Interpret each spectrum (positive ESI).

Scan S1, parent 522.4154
69.0705 (38, C5H9+), 81.0704 (66, C6H9+), 91.0545 (38, C7H7+), 93.0703 (100, C7H9+), 95.0495 (65, C6H7O+), 95.0859 (61, C7H11+), 105.0702 (86, C8H9+), 107.0859 (84, C8H11+), 109.1015 (51, C8H13+), 119.0856 (74, C9H11+), 121.1013 (80, C9H13+), 133.1011 (38, C10H13+), 135.1168 (71, C10H15+), 145.1011 (76, C11H13+), 147.1168 (38, C11H15+), 149.1324 (53, C11H17+), 159.1166 (45, C12H15+), 191.1794 (41, C14H23+), 201.1642 (51, C15H21+), 203.1795 (59, C15H23+), 219.1745 (70, C15H23O+), 237.1846 (45, C15H25O2+)
Ion formula probably C31H56NO5+. CE 27.5.

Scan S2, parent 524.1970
55.0187 (10), 57.0343 (14), 61.0291 (4), 69.0343 (13), 73.0290 (13, C3H5O2+), 81.0704 (6), 85.0289 (22, C4H5O2+), 91.0548 (5), 97.0288 (15, C5H5O2+), 109.0650 (11), 115.0390 (5, C5H7O3+), 121.0287 (4), 127.0390 (4, C6H7O3+), 133.0497 (7, C5H9O4+), 137.0595 (4, C8H9O2+), 139.0388 (6, C7H7O3+), 145.0492 (4, C6H9O4+), 154.0623 (64, C8H10O3+•), 166.0260 (4), 169.0860 (6, C9H13O3+), 181.0493 (100, C9H9O4+), 213.0755 (79, C10H13O5+)
Level 3: related to the [M+NH4]+ ion of Primeverin, COC(=O)c1ccc(OC)cc1OC1OC(COC2OCC(O)C(O)C2O)C(O)C(O)C1O, with +CH2O (+30.0106 Da). Ion C21H34NO14+, neutral C21H30O14. The link is tentative. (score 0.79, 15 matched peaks). CE 27.5.

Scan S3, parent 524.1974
57.0343 (17), 61.0293 (13), 69.0342 (31), 73.0290 (53, C3H5O2+), 79.0548 (7), 81.0705 (7), 85.0290 (43, C4H5O2+), 87.0446 (11, C4H7O2+), 91.0547 (8), 97.0287 (37, C5H5O2+), 109.0648 (14), 115.0391 (21, C5H7O3+), 127.0392 (7, C6H7O3+), 133.0493 (14, C5H9O4+), 137.0598 (7), 139.0389 (6, C7H7O3+), 145.0492 (10, C6H9O4+), 147.0442 (7), 154.0622 (66, C8H10O3+•), 166.0257 (5), 181.0493 (100, C9H9O4+), 213.0756 (100, C10H13O5+)
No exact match. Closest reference: Primeverin, COC(=O)c1ccc(OC)cc1OC1OC(COC2OCC(O)C(O)C2O)C(O)C(O)C1O ([M+NH4]+ 494.1868), shifted by +30.0106 (+CH2O). Ion C21H34NO14+, neutral C21H30O14. The scaffold is a hypothesis. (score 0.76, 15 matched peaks). CE 27.5.

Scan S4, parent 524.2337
55.0186 (4, C3H3O+), 57.0343 (12, C3H5O+), 61.0291 (6, C2H5O2+), 69.0341 (25, C4H5O+), 73.0290 (28, C3H5O2+), 81.0340 (5, C5H5O+), 85.0289 (28, C4H5O2+), 87.0445 (10, C4H7O2+), 97.0287 (25, C5H5O2+), 103.0542 (5, C8H7+), 105.0702 (5, C8H9+), 107.0494 (43, C7H7O+), 115.0391 (14, C5H7O3+), 127.0387 (7, C6H7O3+), 133.0494 (12, C5H9O4+), 135.0803 (15, C9H11O+), 163.0750 (39, C10H11O2+), 167.0700 (100, C9H11O3+), 180.0777 (4), 181.0852 (7, C10H13O3+), 195.1012 (32, C11H15O3+), 213.1118 (86, C11H17O4+)
Likely formula C22H34O13 ([M+NH4]+, ion C22H38NO13+). CE 27.5.
Possible structures for C22H34O13 [M+NH4]+ (probability): COc1cc(CCCO)cc(OC)c1OC1OC(COC2OCC(O)C(O)C2O)C(O)C(O)C1O (in silico): 0.14; other: 0.86

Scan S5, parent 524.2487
71.0498 (38, C4H7O+), 85.0290 (48, C4H5O2+), 91.0546 (22, C7H7+), 119.0492 (18, C8H7O+), 137.0596 (100, C8H9O2+), 149.0595 (14, C9H9O2+), 151.0753 (100, C9H11O2+), 157.0647 (13, C11H9O+), 161.0597 (14, C10H9O2+), 163.0754 (29, C10H11O2+), 175.0750 (13, C11H11O2+), 177.0909 (25, C11H13O2+), 189.0909 (35, C12H13O2+), 195.0806 (30, C14H11O+), 227.1063 (36, C15H15O2+), 253.0856 (15, C16H13O3+), 253.1218 (17, C17H17O2+), 255.1012 (31, C16H15O3+), 285.1115 (22), 287.1277 (45, C17H19O4+), 313.1429 (25), 331.1536 (96)
[M+NH4]+ of C26H34O10. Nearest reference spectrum Icariside E4, COc1cc(C2Oc3c(OC)cc(CCCO)cc3C2CO)ccc1OC1OC(C)C(O)C(O)C1O; the fit is partial, so an isomer is as likely. CE 27.5.

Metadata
Species named by the depositors: Illicium henryi
Instrument: Q Exactive
Data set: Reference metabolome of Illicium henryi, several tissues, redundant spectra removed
